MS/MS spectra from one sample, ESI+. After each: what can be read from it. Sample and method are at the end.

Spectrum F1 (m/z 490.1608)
strong (>30%): 293.0916 [C17H13N2O3+] 311.1020 [C17H15N2O4+]
medium (5-30%): 124.0757 [C7H10NO+] 146.0604 [C9H8NO+] 160.0398 [C9H6NO2+] 265.0965 [C16H13N2O2+] 267.1133 [C16H15N2O2+] 279.1123 [C17H15N2O2+] 307.1064 362.1962 384.1356 [C23H18N3O3+] 425.1376 426.1457 [C25H20N3O4+ (CH2O2 + H2O lost)] 430.1397 [C24H20N3O5+ (C2H4O2 lost)] 446.3109 454.1407 [C26H20N3O5+ (2 H2O lost)] 472.1511 [C26H22N3O6+ (H2O lost)]
weak (<5%): 226.1098 227.1183 281.1294 412.1285 [C24H18N3O4+ (C2H6O3 lost)] 428.1634
Assignment: C26H24N3O7+; most likely C26H23N3O7 as [M+H]+. No structure assigned. Estimated probability 0.96. tR 359 s.

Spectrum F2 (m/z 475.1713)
strong (>30%): 122.0603 [C7H8NO+] 286.0704 [C15H12NO5+] 304.0810 [C15H14NO6+] 322.0922 [C15H16NO7+] 425.1347 [C22H21N2O7+ (CH6O2 lost)] 443.1452 [C22H23N2O8+ (CH4O lost)] 457.1611 [C23H25N2O8+ (H2O lost)]
medium (5-30%): 136.0761 [C8H10NO+] 164.0705 [C9H10NO2+] 188.0344 [C10H6NO3+] 216.0656 [C12H10NO3+] 262.0714 [C13H12NO5+] 278.1021 [C14H16NO5+] 280.1182 [C14H18NO5+] 318.0977 [C16H16NO6+] 336.1077 [C16H18NO7+] 379.1290 [C21H19N2O5+ (C2H8O4 lost)] 381.1433 [C21H21N2O5+ (C2H6O4 lost)] 389.1131 [C22H17N2O5+ (CH10O4 lost)] 407.1236 [C22H19N2O6+ (CH8O3 lost)] 439.1502 [C23H23N2O7+ (2 H2O lost)] 457.2572
Assignment: C23H27N2O9+; most likely C23H26N2O9 as [M+H]+. No structure assigned. Estimated probability 0.93. tR 361 s.

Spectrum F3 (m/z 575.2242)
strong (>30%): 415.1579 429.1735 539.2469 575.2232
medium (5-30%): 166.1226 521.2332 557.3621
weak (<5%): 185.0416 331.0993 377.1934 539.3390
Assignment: No confident match or formula. tR 402 s.

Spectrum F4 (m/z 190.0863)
strong (>30%): 121.0649 [C8H9O+ (C3H3NO lost)] 162.0916 [C10H12NO+ (CO lost)] 190.0864 [C11H12NO2+ precursor]
medium (5-30%): 91.0543 134.0965 147.0680 [C9H9NO+•]
weak (<5%): 95.0492 [C6H7O+ (C5H5NO lost)] 117.0700 133.0524 134.0602 144.0806 [C10H10N+ (CH2O2 lost)] 175.0629
Assignment: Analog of 1,7-dimethyl-1H-indole-3-carbaldehyde (Cc1cccc2c(C=O)cn(C)c12); mass difference +15.9949, +O. That gives C11H11NO2 ([M+H]+). The scaffold is a hypothesis. tR 403 s.

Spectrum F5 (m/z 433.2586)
strong (>30%): 95.0493 [C6H7O+] 109.0652 [C7H9O+] 121.1015 [C9H13+] 135.0805 [C9H11O+] 145.1014 [C11H13+] 149.0963 [C10H13O+] 151.0757 [C9H11O2+] 159.0798 [C11H11O+] 167.1069 [C10H15O2+] 215.1432 [C15H19O+] 233.1538 [C15H21O2+] 415.2509
medium (5-30%): 107.0857 [C8H11+] 111.0443 [C6H7O2+] 119.0858 [C9H11+] 121.0649 [C8H9O+] 131.0856 [C10H11+] 133.1013 [C10H13+] 173.1328 [C13H17+] 187.1483 [C14H19+] 247.1696 [C16H23O2+] 433.2646
Assignment: Ion formula C25H37O6+; adduct and structure open. Estimated probability 1.00. tR 407 s.

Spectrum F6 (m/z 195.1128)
strong (>30%): 135.0918 [C8H11N2+ (C2H4O2 lost)] 178.1103 [C10H14N2O+•] 195.1131 [C10H15N2O2+ precursor]
medium (5-30%): 136.0996 [C8H12N2+•] 163.0869 [C9H11N2O+ (CH4O lost)]
weak (<5%): 93.0701 94.0653 [C6H8N+] 99.0442 107.0856 [C8H11+ (C2H4N2O2 lost)] 108.0809 121.0760 [C7H9N2+ (C3H6O2 lost)] 121.1013 [C9H13+ (CH2N2O2 lost)] 135.1156 136.0476 136.0763 [C8H10NO+ (C2H5NO lost)] 137.0836 137.0962 149.0541 149.0711 [C8H9N2O+ (C2H6O lost)] 149.0962 159.1168 177.1277
Assignment: C10H15N2O2+; most likely C10H14N2O2 as [M+H]+. No structure assigned. Estimated probability 0.81. tR 420 s.

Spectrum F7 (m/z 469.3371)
strong (>30%): 103.0755 [C5H11O2+] 117.0911 [C6H13O2+] 161.1174 [C8H17O3+]
medium (5-30%): 101.0598 [C5H9O2+] 115.0756 [C6H11O2+] 175.1327 [C9H19O3+] 447.3465
weak (<5%): 87.0442 93.0695 97.0651 99.0806 [C6H11O+] 101.0961 117.0549 119.0856 125.0591 131.0710 185.1313 219.1598 [C11H23O4+] 237.1679 381.7737 393.1425 448.3491
Assignment: C23H49O9+; most likely C23H48O9 as [M+H]+. No structure assigned. Estimated probability 0.98. tR 425 s.
Possible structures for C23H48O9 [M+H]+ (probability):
CCOCC(O)COC(C)COC(C)COC(C)COC(C)COC(C)COC(C)CO, p=10%
CC(O)COC(C)COC(C)COC(C)COC(C)COC(C)COC(C)COCCO (in silico), p=9%
CC(CO)OCC(C)OCC(C)OCC(C)OCC(C)OCC(C)OCC(C)OCCO (in silico), p=7%
none of these, p=74%

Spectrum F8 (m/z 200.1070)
strong (>30%): 145.0649 [C10H9O+ (C3H5N lost)] 182.0966 [C13H12N+ (H2O lost)] 200.1071 [C13H14NO+ precursor]
medium (5-30%): 117.0699 [C9H9+ (C4H5NO lost)] 128.9509 135.9454 146.9615 153.9560 155.0857 [C12H11+ (CH3NO lost)] 158.9616 165.0700 [C13H9+ (H2O + NH3 lost)] 167.0730 [C12H9N+•] 183.0806 [C13H11O+ (NH3 lost)]
weak (<5%): 88.9685 91.0543 [C7H7+] 109.0649 114.9715 125.9612 131.0494 144.0809 172.1122 176.9699
Assignment: C13H14NO+; most likely C13H13NO as [M+H]+. No structure assigned. Estimated probability 0.87. tR 427 s.
Possible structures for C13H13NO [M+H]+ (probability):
2-(1-oxo-3,4-dihydro-2H-naphthalen-2-yl)propanenitrile, CC(C#N)C1CCc2ccccc2C1=O, p=34%
3-(1-oxo-3,4-dihydro-2H-naphthalen-2-yl)propanenitrile, N#CCCC1CCc2ccccc2C1=O, p=12%
N#CCC1CCCc2ccccc2C1=O, p=5%
3-(2-methyl-3-oxo-1H-inden-2-yl)propanenitrile, CC1(CCC#N)Cc2ccccc2C1=O, p=5%
none of these, p=44%

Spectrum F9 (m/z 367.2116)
strong (>30%): 95.0856 [C7H11+] 239.0914 [C12H15O5+]
medium (5-30%): 81.0701 [C6H9+] 85.0649 [C5H9O+] 93.0700 [C7H9+] 107.0857 [C8H11+] 109.1013 [C8H13+] 135.1169 [C10H15+] 137.0598 [C8H9O2+] 147.1168 [C11H15+] 149.1328 [C11H17+] 161.0600 [C10H9O2+] 163.1483 [C12H19+] 179.0704 [C10H11O3+] 193.0862 [C11H13O3+] 221.0811 [C12H13O4+] 267.1743 [C19H23O+] 295.1685 [C20H23O2+ (H8O4 lost)] 313.1792 [C20H25O3+ (3 H2O lost)] 331.1908 [C20H27O4+ (2 H2O lost)] 349.2014 [C20H29O5+ (H2O lost)] 367.2109 [C20H31O6+ precursor]
Assignment: Ion formula probably C20H31O6+. Estimated probability 0.82. tR 430 s.

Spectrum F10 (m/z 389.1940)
strong (>30%): 345.2039 [C19H30NaO4+ (CO2 lost)] 357.1888 389.1925 [C20H30NaO6+ precursor]
medium (5-30%): 97.0643 [C6H9O+] 107.0854 [C8H11+] 109.0654 [C7H9O+] 111.0445 [C6H7O2+] 285.1676 [C13H26NaO5+] 327.1940 [C19H28NaO3+ (CH2O3 lost)] 371.1856
weak (<5%): 75.0444 [C3H7O2+] 91.0546 [C7H7+] 93.0699 [C7H9+] 111.0052 [C3H4NaO3+] 121.1010 [C9H13+] 123.0808 [C8H11O+] 133.0388 149.0596 [C9H9O2+] 154.0602 159.0810 [C11H11O+] 202.9090 345.1629
Assignment: Ion formula C20H30NaO6+; adduct and structure open. Estimated probability 0.91. tR 431 s.

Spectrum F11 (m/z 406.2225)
strong (>30%): 85.0650 [C5H9O+] 388.2125 [C22H30NO5+ (H2O lost)]
medium (5-30%): 228.1021 [C14H14NO2+] 272.1281 [C16H18NO3+] 304.1541 [C17H22NO4+] 312.1585 [C19H22NO3+ (C3H10O3 lost)] 356.1864 [C21H26NO4+ (CH6O2 lost)]
Assignment: C22H32NO6+; most likely C22H31NO6 as [M+H]+. No structure assigned. Estimated probability 0.78. tR 436 s.

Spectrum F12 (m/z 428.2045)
strong (>30%): 410.1952 [C22H29NNaO5+ (H2O lost)] 428.2051 [C22H31NNaO6+ precursor]
medium (5-30%): 101.0598 [C5H9O2+] 131.0706 [C6H11O3+] 140.0684 [C5H11NNaO2+]
weak (<5%): 75.9654 93.0700 [C7H9+] 95.0858 [C7H11+] 97.0648 [C6H9O+] 99.0442 [C5H7O2+] 107.0856 [C8H11+] 109.0654 [C7H9O+] 117.0548 [C5H9O3+] 131.0858 [C10H11+] 139.0752 [C8H11O2+] 169.0865 [C9H13O3+] 236.2539 365.4006
Assignment: C22H31NNaO6+; most likely C22H31NO6 as [M+Na]+. No structure assigned. Estimated probability 0.92. tR 438 s.

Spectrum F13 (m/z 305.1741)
strong (>30%): 173.0963 [C12H13O+] 201.1276 [C14H17O+] 205.1225 [C13H17O2+] 219.1383 [C14H19O2+ (C4H6O2 lost)] 229.1225 [C15H17O2+ (C3H8O2 lost)] 245.1535 [C16H21O2+ (C2H4O2 lost)] 247.1331 [C15H19O3+ (C3H6O lost)] 287.1639 [C18H23O3+ (H2O lost)] 305.1729 [C18H25O4+ precursor]
medium (5-30%): 107.0855 [C8H11+] 109.0650 [C7H9O+] 143.0861 [C11H11+] 151.0756 [C9H11O2+] 159.0808 159.1172 161.0964 [C11H13O+] 163.0753 177.1277 [C12H17O+] 187.1113 [C13H15O+] 227.1435 [C16H19O+ (C2H6O3 lost)] 259.1691 [C17H23O2+ (CH2O2 lost)] 269.1529 [C18H21O2+ (2 H2O lost)]
Assignment: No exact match. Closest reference: Dihydroartemisinin, CC1CCC2C(C)C(O)OC3OC4(C)CCC1C32OO4 ([M+H-2H2O]+ 249.1485), shifted by +56.0262 (+C3H4O). That gives C18H25O4+. The link is tentative. tR 445 s.

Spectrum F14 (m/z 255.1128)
strong (>30%): 227.1183 [C14H15N2O+ (CO lost)] 240.0895 [C14H12N2O2+•] 255.1134 [C15H15N2O2+ precursor]
medium (5-30%): 93.0700 [C7H9+] 99.0805 107.0856 [C8H11+] 109.1012 119.0855 [C9H11+] 121.1012 123.0805 [C8H11O+] 137.0960 139.0755 [C8H11O2+] 139.1116 159.1169 [C12H15+ (C3N2O2 lost)] 184.1135 199.1239 [C13H15N2+ (C2O2 lost)] 210.0909 [C14H12NO+ (CH3NO lost)] 212.0924 219.1389 225.0661 [C13H9N2O2+ (C2H6 lost)] 227.0827 [C13H11N2O2+ (C2H4 lost)] 237.1486
Assignment: C15H15N2O2+; most likely C15H14N2O2 as [M+H]+. No structure assigned. Estimated probability 0.84. tR 447 s.

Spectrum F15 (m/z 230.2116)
strong (>30%): 81.0701 [C6H9+] 83.0857 [C6H11+] 95.0856 [C7H11+] 97.1014 [C7H13+] 121.1013 [C9H13+] 135.1169 [C10H15+ (C3H13NO2 lost)] 177.1640 [C13H21+ (2 H2O + NH3 lost)] 195.1748 [C13H23O+ (H2O + NH3 lost)] 212.2014 [C13H26NO+ (H2O lost)]
medium (5-30%): 93.0701 [C7H9+] 97.0650 [C6H9O+] 107.0857 [C8H11+] 109.1012 [C8H13+] 111.0806 [C7H11O+] 111.1170 [C8H15+] 125.0962 [C8H13O+] 137.1328 [C10H17+ (C3H11NO2 lost)] 139.1118 153.1276 [C10H17O+ (C3H11NO lost)] 180.1103 198.1495 230.2123 [C13H28NO2+ precursor]
Assignment: Ion formula C13H28NO2+; adduct and structure open. Likely class: Fatty Acyls. Estimated probability 0.99. tR 453 s.

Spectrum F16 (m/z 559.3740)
strong (>30%): 559.3757 [C32H51N2O6+ precursor]
medium (5-30%): 105.0700 [C8H9+] 541.3638 [C32H49N2O5+ (H2O lost)]
weak (<5%): 79.0545 [C6H7+] 93.0706 [C7H9+] 94.0652 [C6H8N+] 95.0492 [C6H7O+] 114.0913 [C6H12NO+] 115.8387 119.0853 [C9H11+] 131.0703 [C6H11O3+] 133.1017 [C10H13+] 141.0608 153.9780 178.1228 [C11H16NO+] 182.1181 [C10H16NO2+] 272.8043
Assignment: Ion formula probably C32H51N2O6+. Estimated probability 0.81. tR 455 s.

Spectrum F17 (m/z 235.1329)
strong (>30%): 105.0702 [C8H9+] 107.0856 [C8H11+] 119.0858 [C9H11+] 121.1018 [C9H13+] 123.0806 [C8H11O+] 133.1013 [C10H13+] 147.1171 [C11H15+ (C3H4O3 lost)] 157.1016 [C12H13+ (C2H6O3 lost)] 159.1171 [C12H15+ (C2H4O3 lost)] 161.0959 [C11H13O+ (C3H6O2 lost)] 173.1325 [C13H17+ (CH2O3 lost)] 175.0756 175.1121 [C12H15O+ (C2H4O2 lost)] 179.1071 [C11H15O2+ (C3H4O lost)] 189.1274 [C13H17O+ (CH2O2 lost)] 217.1230 [C14H17O2+ (H2O lost)] 217.1588 235.1325 [C14H19O3+ precursor]
medium (5-30%): 95.0856 [C7H11+] 147.0807 [C10H11O+ (C4H8O2 lost)] 161.1331 [C12H17+ (C2H2O3 lost)] 171.1170 [C13H15+ (CH2O2 + H2O lost)]
Assignment: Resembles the [M+H-H2O]+ spectrum of artemisinin (CC1CCC2C(C)C(=O)OC3OC4(C)CCC1C32OO4, m/z 265.1434); the precursor differs by -CH2O. Ion formula C14H19O3+. Treat the relationship as a lead only. tR 459 s.

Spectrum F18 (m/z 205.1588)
strong (>30%): 81.0701 [C6H9+] 95.0493 [C6H7O+] 105.0700 [C8H9+] 109.0649 [C7H9O+ (C7H12 lost)] 109.1012 [C8H13+ (C6H8O lost)] 119.0857 [C9H11+ (C5H10O lost)] 123.1169 [C9H15+ (C5H6O lost)] 145.1013 [C11H13+ (C3H8O lost)] 147.1169 [C11H15+ (C3H6O lost)] 187.1485 [C14H19+ (H2O lost)] 205.1588 [C14H21O+ precursor]
medium (5-30%): 95.0857 [C7H11+] 107.0856 [C8H11+ (C6H10O lost)] 121.1013 [C9H13+ (C5H8O lost)] 123.0806 [C8H11O+ (C6H10 lost)] 131.0855 [C10H11+ (C4H10O lost)] 135.0805 [C9H11O+ (C5H10 lost)] 149.0962 [C10H13O+ (C4H8 lost)] 159.1167 [C12H15+ (C2H6O lost)] 161.1329 [C12H17+ (C2H4O lost)] 163.1125 [C11H15O+ (C3H6 lost)] 163.1483 [C12H19+ (C2H2O lost)]
Assignment: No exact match. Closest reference: b-Caryophyllene oxide, C=C1CCC2OC2(C)CCC2C1CC2(C)C ([M+H]+ 221.1900), shifted by -16.0313 (-CH4). So [M+H]+ of C14H20O. The link is tentative. tR 460 s.

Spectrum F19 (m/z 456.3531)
strong (>30%): 83.0857 [C6H11+] 89.0598 [C4H9O2+] 133.0860 [C6H13O3+] 145.0861 [C7H13O3+] 283.1747 [C12H27O7+]
medium (5-30%): 87.0441 [C4H7O2+] 97.1013 [C7H13+] 131.0704 [C6H11O3+] 177.1125 [C8H17O4+] 421.3154 [C22H45O7+ (H2O + NH3 lost)] 447.3460
weak (<5%): 81.0702 117.0914 139.1482 [C10H19+] 195.1231 214.1580 215.1619 229.1832 230.1870 265.1775 319.1007 381.2990
Assignment: C22H50NO8+; most likely C22H46O8 as [M+NH4]+. No structure assigned. Estimated probability 0.99. tR 461 s.

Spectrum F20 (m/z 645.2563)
strong (>30%): 269.1285 [C16H17N2O2+]
medium (5-30%): 241.1343 [C15H17N2O+] 243.1493 [C15H19N2O+] 287.1389 [C16H19N2O3+] 325.0822 [C17H13N2O5+] 385.1032 [C19H17N2O7+] 403.1143 [C19H19N2O8+] 422.2093 645.2507 [C34H37N4O9+ precursor]
weak (<5%): 180.0658 [C9H10NO3+] 241.0974 [C14H13N2O2+] 267.0767 313.1174 326.0911 339.0992 [C18H15N2O5+] 359.1241 [C18H19N2O6+]
Assignment: C34H37N4O9+; most likely C34H36N4O9 as [M+H]+. No structure assigned. Estimated probability 0.93. tR 473 s.

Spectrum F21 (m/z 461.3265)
strong (>30%): 251.1797 [C19H23+] 269.1898 [C19H25O+] 287.2004 [C19H27O2+]
medium (5-30%): 93.0701 [C7H9+] 95.0857 [C7H11+] 107.0855 [C8H11+] 109.1013 [C8H13+] 111.0809 [C7H11O+] 137.0966 [C9H13O+] 147.1170 [C11H15+] 155.1071 [C9H15O2+] 157.1022 [C12H13+] 173.1181 [C9H17O3+]
weak (<5%): 81.0702 [C6H9+] 105.0701 [C8H9+] 109.0648 121.1014 [C9H13+] 123.0805 [C8H11O+] 125.0964 [C8H13O+] 171.1172 [C13H15+] 173.0958 [C12H13O+] 447.3451
Assignment: Ion formula C28H45O5+; adduct and structure open. Estimated probability 0.99. tR 474 s.

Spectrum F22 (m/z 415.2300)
strong (>30%): 97.1013 [C7H13+] 125.0962 [C8H13O+] 189.1124 [C9H17O4+] 227.1279 [C12H19O4+] 415.2301 [C21H35O8+ precursor]
medium (5-30%): 79.0545 [C6H7+] 81.0701 [C6H9+] 83.0858 [C6H11+] 107.0856 [C8H11+] 135.0807 [C9H11O+] 153.0916 [C9H13O2+] 171.1017 [C9H15O3+] 312.2879 397.2309
weak (<5%): 93.0697 [C7H9+] 95.0489 109.1012 [C8H13+] 111.0806 [C7H11O+] 119.0856 [C9H11+] 121.1012 123.0810 [C8H11O+] 143.1069 [C8H15O2+]
Assignment: Ion formula C21H35O8+; adduct and structure open. Estimated probability 0.96. tR 479 s.

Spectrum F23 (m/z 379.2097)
strong (>30%): 291.1931 [C16H28NaO3+ (C3H4O3 lost)] 379.2102 [C19H32NaO6+ precursor]
medium (5-30%): 111.0054 [C3H4NaO3+] 273.1836 [C16H26NaO2+] 317.2083 [C18H30NaO3+ (CH2O3 lost)] 361.1993 [C19H30NaO5+ (H2O lost)]
weak (<5%): 81.0701 [C6H9+] 93.0700 [C7H9+] 95.0854 [C7H11+] 107.0856 [C8H11+] 109.0644 [C7H9O+] 119.0857 [C9H11+] 121.0651 [C8H9O+] 121.1011 [C9H13+] 123.0805 [C8H11O+] 145.1015 [C11H13+] 217.1230 315.1937 [C18H28NaO3+ (CH2O2 + H2O lost)] 319.1528 [C16H24NaO5+ (C3H8O lost)] 343.1901 347.1468 347.1841 [C18H28NaO5+ (CH4O lost)]
Assignment: C19H32NaO6+; most likely C19H32O6 as [M+Na]+. No structure assigned. Estimated probability 0.94. tR 481 s.

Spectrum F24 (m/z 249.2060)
strong (>30%): 115.1118 [C7H15O+] 117.0911 [C6H13O2+] 173.1539 [C10H21O2+ (C3H8O2 lost)] 177.0547 231.1384
medium (5-30%): 97.1015 [C7H13+] 105.0702 [C8H9+] 107.0858 [C8H11+] 109.0647 [C7H9O+] 119.0859 [C9H11+] 121.1015 [C9H13+] 133.1014 [C10H13+] 145.1013 147.1169 [C11H15+] 161.0963 175.1117 185.1325 189.0914 189.1276 191.1068 203.1436 231.1033
Assignment: C13H29O4+; most likely C13H28O4 as [M+H]+. No structure assigned. Likely class: Organooxygen compounds. Estimated probability 0.96. tR 485 s.

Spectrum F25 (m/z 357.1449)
strong (>30%): 188.0344 [C10H6NO3+] 325.1184 [C18H17N2O4+ (CH4O lost)]
medium (5-30%): 150.0916 [C9H12NO+] 206.0451 [C10H8NO4+] 297.1230 [C17H17N2O3+ (C2H4O2 lost)]
weak (<5%): 220.0607 [C11H10NO4+] 269.1287 343.1288
Assignment: Ion formula probably C19H21N2O5+. Estimated probability 0.85. tR 494 s.

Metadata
Species: Pseudo-nitzschia delicatissima
Mass spectrometer: Q-Exactive
Material: culture dissolved organic matter
Extract: filtered (DOM)
Dataset: Pseudonitzschia Metabolomes
Accession: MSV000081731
